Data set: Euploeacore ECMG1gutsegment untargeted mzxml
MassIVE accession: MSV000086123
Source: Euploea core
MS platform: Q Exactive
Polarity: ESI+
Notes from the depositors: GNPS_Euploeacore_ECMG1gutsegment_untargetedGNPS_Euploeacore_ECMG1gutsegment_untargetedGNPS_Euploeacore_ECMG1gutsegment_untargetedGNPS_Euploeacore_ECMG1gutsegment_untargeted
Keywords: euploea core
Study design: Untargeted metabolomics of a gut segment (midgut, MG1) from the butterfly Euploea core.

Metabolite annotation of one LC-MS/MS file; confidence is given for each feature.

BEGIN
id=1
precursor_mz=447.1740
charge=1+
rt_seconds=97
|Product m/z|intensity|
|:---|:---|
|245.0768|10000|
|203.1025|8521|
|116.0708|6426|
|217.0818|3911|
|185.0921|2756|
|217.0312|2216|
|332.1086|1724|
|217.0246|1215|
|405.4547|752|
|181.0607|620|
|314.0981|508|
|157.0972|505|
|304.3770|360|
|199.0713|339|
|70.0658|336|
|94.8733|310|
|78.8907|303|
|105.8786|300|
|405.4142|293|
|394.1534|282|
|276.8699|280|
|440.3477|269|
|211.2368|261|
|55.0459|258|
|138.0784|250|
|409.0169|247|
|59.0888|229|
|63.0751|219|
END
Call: Ion C17H27N4O10+, likely [M+H]+ of C17H26N4O10; structure open. Likely class: Polypeptides. Estimated probability 0.96.
Structure candidates for C17H26N4O10 [M+H]+, most likely first: NC(CC(=O)O)C(=O)NC(CCC(=O)O)C(=O)NC(CO)C(=O)N1CCCC1C(=O)O (in silico) 0.10 | NC(CCC(=O)O)C(=O)NC(CC(=O)O)C(=O)NC(CO)C(=O)N1CCCC1C(=O)O (in silico) 0.06 | other 0.84
Peak assignments: 116.0708 = C5H10NO2+ | 157.0972 = C7H13N2O2+ | 181.0607 = C8H9N2O3+ | 185.0921 = C8H13N2O3+ | 203.1025 = C8H15N2O4+ | 217.0312 = C3H9N2O9+ | 217.0818 = C8H13N2O5+ | 245.0768 = C9H13N2O6+ | 314.0981 = C12H16N3O7+ | 332.1086 = C12H18N3O8+

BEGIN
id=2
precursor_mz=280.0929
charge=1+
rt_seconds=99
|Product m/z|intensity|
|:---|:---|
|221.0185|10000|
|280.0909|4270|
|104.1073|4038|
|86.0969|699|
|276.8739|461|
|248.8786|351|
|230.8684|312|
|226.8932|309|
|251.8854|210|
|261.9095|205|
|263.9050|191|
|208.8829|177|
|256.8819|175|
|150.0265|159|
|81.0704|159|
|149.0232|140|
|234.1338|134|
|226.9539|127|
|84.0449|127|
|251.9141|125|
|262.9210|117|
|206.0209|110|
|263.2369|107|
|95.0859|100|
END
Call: C8H20NO6P, seen as [M+Na]+; assigned to Glycero-3-phosphocholine, C[N+](C)(C)CCOP(=O)([O-])OCC(O)CO. Likely class: Glycerophospholipids. Estimated probability 0.96.
Structure candidates for C8H20NO6P [M+Na]+, most likely first: Glycero-3-phosphocholine, C[N+](C)(C)CCOP(=O)([O-])OCC(O)CO 0.96 | other 0.04
Peak assignments: 86.0969 = C5H12N+ | 104.1073 = C5H14NO+ choline | 221.0185 = C5H11NaO6P+ | 280.0909 = precursor

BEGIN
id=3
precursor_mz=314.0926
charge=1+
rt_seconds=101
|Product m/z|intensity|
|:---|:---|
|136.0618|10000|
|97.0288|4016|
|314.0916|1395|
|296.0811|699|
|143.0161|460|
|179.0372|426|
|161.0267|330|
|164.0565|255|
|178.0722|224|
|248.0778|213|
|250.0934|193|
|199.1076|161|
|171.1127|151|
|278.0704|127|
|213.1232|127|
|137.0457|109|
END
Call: Formula C11H15N5O4S, ion [M+H]+. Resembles 5'-Deoxy-5'-(methylsulfinyl)adenosine (CS(=O)CC1OC(n2cnc3c(N)ncnc32)C(O)C1O) but not peak for peak; possibly an isomer. (Nucleosides, nucleotides, and analogues > 5'-deoxyribonucleosides).
Peak assignments: 97.0288 = C5H5O2+ | 136.0618 = C5H6N5+ | 143.0161 = C6H7O2S+ | 164.0565 = C6H6N5O+ | 178.0722 = C7H8N5O+ | 314.0916 = precursor

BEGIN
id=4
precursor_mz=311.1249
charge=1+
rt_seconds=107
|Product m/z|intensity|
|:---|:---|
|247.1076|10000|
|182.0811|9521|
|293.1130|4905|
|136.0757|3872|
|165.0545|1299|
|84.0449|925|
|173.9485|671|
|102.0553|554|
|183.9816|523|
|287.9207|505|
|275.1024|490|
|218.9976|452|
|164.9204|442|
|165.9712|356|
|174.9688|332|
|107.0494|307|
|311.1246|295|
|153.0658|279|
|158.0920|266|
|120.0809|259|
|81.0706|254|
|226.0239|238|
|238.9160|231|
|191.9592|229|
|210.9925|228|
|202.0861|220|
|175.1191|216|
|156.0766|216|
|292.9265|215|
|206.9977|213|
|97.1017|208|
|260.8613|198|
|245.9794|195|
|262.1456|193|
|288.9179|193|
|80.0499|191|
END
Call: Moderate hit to alpha-Glutamyl-Tyrosine, OC(=NC(Cc1ccc(O)cc1)C(=O)O)C(N)CCC(=O)O; C14H18N2O6 as [M+H]+. The formula is firmer than the structure. Compound class: Carboxylic acids and derivatives.
Peak assignments: 84.0449 = C4H6NO+ | 102.0553 = C4H8NO2+ | 136.0757 = C8H10NO+ | 153.0658 = C7H9N2O2+ | 165.0545 = C9H9O3+ | 182.0811 = C9H12NO3+ | 202.0861 = C12H12NO2+ | 247.1076 = C13H15N2O3+ | 293.1130 = C14H17N2O5+ | 311.1246 = precursor

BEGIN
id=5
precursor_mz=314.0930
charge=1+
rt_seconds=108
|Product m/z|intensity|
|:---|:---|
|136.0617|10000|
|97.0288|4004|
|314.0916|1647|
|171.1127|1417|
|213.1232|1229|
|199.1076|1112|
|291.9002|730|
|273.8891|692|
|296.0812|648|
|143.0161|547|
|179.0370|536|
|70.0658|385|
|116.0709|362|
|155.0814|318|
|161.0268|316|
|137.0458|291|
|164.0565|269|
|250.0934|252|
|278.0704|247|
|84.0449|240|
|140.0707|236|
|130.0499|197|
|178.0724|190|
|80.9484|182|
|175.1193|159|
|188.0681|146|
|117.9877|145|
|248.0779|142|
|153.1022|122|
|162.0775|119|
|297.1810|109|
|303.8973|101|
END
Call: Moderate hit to 5'-Deoxy-5'-(methylsulfinyl)adenosine, Nc1ncnc2c1ncn2C1OC(CS(C)=O)C(O)C1O; C11H15N5O4S as [M+H]+. The formula is firmer than the structure. Compound class: Nucleosides, nucleotides, and analogues / 5'-deoxyribonucleosides.
Peak assignments: 70.0658 = C4H8N+ | 97.0288 = C5H5O2+ | 136.0617 = C5H6N5+ | 143.0161 = C6H7O2S+ | 162.0775 = C7H8N5+ | 164.0565 = C6H6N5O+ | 178.0724 = C7H8N5O+ | 314.0916 = precursor

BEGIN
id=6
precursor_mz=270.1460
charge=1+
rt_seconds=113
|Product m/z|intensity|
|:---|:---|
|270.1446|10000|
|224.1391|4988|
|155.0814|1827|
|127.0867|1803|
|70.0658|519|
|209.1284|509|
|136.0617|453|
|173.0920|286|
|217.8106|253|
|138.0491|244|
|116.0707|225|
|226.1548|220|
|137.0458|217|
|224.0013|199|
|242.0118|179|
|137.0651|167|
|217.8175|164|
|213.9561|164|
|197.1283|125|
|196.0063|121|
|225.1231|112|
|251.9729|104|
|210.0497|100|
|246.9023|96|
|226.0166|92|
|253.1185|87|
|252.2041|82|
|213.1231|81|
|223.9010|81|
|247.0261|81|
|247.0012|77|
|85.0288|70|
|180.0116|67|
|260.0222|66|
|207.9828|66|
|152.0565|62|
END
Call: Ion C12H20N3O4+, likely [M+H]+ of C12H19N3O4; structure open. Estimated probability 0.97.
Structure candidates for C12H19N3O4 [M+H]+, most likely first: Gly-Pro-Pro, NCC(=O)N1CCCC1C(=O)N1CCCC1C(=O)O 0.30 | Pro-Gly-Pro, O=C(NCC(=O)N1CCCC1C(=O)O)C1CCCN1 0.04 | other 0.66
Peak assignments: 70.0658 = C4H8N+ | 116.0707 = C5H10NO2+ | 127.0867 = C6H11N2O+ | 155.0814 = C7H11N2O2+ | 173.0920 = C7H13N2O3+ | 209.1284 = C11H17N2O2+ | 224.1391 = C11H18N3O2+ | 226.1548 = C11H20N3O2+ | 270.1446 = precursor

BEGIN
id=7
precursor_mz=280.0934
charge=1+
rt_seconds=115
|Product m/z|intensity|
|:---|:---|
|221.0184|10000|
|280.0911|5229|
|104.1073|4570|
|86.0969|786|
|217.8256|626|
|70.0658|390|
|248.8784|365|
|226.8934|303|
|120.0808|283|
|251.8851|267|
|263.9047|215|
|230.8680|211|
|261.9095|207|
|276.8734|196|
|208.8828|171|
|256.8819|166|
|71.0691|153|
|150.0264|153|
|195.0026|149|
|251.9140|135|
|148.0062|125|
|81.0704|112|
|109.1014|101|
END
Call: C8H20NO6P, seen as [M+Na]+; assigned to Glycero-3-phosphocholine, C[N+](C)(C)CCOP(=O)([O-])OCC(O)CO. Likely class: Glycerophospholipids. Estimated probability 0.96.
Structure candidates for C8H20NO6P [M+Na]+, most likely first: Glycero-3-phosphocholine, C[N+](C)(C)CCOP(=O)([O-])OCC(O)CO 0.96 | other 0.04
Peak assignments: 86.0969 = C5H12N+ | 104.1073 = C5H14NO+ choline | 221.0184 = C5H11NaO6P+ | 280.0911 = precursor

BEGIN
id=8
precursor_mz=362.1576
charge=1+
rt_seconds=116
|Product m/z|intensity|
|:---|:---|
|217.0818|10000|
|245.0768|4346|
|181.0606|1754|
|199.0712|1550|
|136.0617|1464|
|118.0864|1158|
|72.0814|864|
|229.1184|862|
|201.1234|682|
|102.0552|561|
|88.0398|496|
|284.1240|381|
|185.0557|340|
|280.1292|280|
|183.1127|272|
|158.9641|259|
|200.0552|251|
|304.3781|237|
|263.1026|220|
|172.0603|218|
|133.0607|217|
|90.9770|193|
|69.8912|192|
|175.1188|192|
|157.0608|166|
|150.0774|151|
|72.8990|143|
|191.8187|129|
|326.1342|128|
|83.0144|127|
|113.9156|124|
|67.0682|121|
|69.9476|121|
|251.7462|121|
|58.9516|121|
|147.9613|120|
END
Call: Ion C14H24N3O8+, likely [M+H]+ of C14H23N3O8; structure open. Estimated probability 0.95.
Structure candidates for C14H23N3O8 [M+H]+, most likely first: Asp-Glu-Val, CC(C)C(NC(=O)C(CCC(=O)O)NC(=O)C(N)CC(=O)O)C(=O)O 0.48 | other 0.52
Peak assignments: 72.0814 = C4H10N+ | 88.0398 = C3H6NO2+ | 102.0552 = C4H8NO2+ | 118.0864 = C5H12NO2+ | 181.0606 = C8H9N2O3+ | 199.0712 = C8H11N2O4+ | 201.1234 = C9H17N2O3+ | 217.0818 = C8H13N2O5+ | 229.1184 = C10H17N2O4+ | 245.0768 = C9H13N2O6+

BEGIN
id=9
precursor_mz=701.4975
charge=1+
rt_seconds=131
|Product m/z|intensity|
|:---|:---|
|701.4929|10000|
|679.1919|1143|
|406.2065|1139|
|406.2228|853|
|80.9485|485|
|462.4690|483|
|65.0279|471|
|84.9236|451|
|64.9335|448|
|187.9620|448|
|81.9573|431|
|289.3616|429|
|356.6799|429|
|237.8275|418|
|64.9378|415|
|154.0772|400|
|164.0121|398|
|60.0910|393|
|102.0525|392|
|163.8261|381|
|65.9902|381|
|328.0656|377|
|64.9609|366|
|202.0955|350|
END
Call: Not annotated.

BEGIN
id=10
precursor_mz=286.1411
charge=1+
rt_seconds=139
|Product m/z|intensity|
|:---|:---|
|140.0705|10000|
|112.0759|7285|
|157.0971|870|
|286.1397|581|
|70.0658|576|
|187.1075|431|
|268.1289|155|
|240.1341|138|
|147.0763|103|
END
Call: Ion C12H20N3O5+, likely [M+H]+ of C12H19N3O5; structure open. Likely class: Carboxylic acids and derivatives. Estimated probability 0.99.
Structure candidates for C12H19N3O5 [M+H]+, most likely first: CC(=O)N1CCCC1C(=O)NC(CCC(N)=O)C(=O)O (in silico) 0.15 | other 0.85
Peak assignments: 70.0658 = C4H8N+ | 112.0759 = C6H10NO+ | 140.0705 = C7H10NO2+ | 157.0971 = C7H13N2O2+ | 187.1075 = C8H15N2O3+ | 286.1397 = precursor

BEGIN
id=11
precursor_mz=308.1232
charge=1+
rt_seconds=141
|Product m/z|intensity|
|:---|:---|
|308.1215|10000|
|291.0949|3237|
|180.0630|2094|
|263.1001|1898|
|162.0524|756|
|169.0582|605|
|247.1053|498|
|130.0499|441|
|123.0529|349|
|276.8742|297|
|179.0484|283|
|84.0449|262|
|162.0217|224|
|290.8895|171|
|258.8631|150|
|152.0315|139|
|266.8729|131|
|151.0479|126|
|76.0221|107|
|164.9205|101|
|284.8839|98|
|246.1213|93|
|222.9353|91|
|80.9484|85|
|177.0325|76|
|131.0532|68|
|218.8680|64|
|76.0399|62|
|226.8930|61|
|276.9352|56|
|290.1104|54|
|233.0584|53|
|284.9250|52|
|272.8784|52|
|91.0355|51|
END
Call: Ion C12H19N3NaO5+, likely [M+Na]+ of C12H19N3O5; structure open. Likely class: Carboxylic acids and derivatives. Estimated probability 0.97.
Structure candidates for C12H19N3O5 [M+Na]+, most likely first: CC(=O)N1CCCC1C(=O)NC(CCC(N)=O)C(=O)O (in silico) 0.20 | other 0.80
Peak assignments: 84.0449 = C4H6NO+ | 123.0529 = C4H8N2NaO+ | 130.0499 = C5H8NO3+ | 152.0315 = C5H7NNaO3+ | 162.0524 = C7H9NNaO2+ | 169.0582 = C5H10N2NaO3+ | 180.0630 = C7H11NNaO3+ | 247.1053 = C11H16N2NaO3+ | 263.1001 = C11H16N2NaO4+ | 291.0949 = C12H16N2NaO5+ | 308.1215 = precursor

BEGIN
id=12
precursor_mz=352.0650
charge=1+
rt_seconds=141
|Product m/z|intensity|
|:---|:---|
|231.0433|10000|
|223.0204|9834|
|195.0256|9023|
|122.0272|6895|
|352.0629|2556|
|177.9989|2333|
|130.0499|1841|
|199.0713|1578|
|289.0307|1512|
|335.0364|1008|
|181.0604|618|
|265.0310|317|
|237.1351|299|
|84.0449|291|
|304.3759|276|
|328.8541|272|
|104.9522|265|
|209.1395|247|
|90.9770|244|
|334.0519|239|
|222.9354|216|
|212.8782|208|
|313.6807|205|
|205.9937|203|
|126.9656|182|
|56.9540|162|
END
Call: The ion is C11H18N3O6S2+. Likely class: Carboxylic acids and derivatives. Estimated probability 0.99.
Structure candidates, most likely first: NC(CCC(=O)NC(CSSCC(N)C(=O)O)C(=O)O)C(=O)O as [M+H-H2O]+ 0.18 | NC(CCC(=O)NC1CSSCC(C(=O)O)NC1=O)C(=O)O as [M+H]+ 0.08 | other 0.74
Peak assignments: 122.0272 = C3H8NO2S+ | 130.0499 = C5H8NO3+ | 177.9989 = C5H8NO2S2+ | 181.0604 = C8H9N2O3+ | 195.0256 = C5H11N2O2S2+ | 199.0713 = C8H11N2O4+ | 223.0204 = C6H11N2O3S2+ | 231.0433 = C8H11N2O4S+ | 289.0307 = C10H13N2O4S2+ | 335.0364 = C11H15N2O6S2+ | 352.0629 = precursor
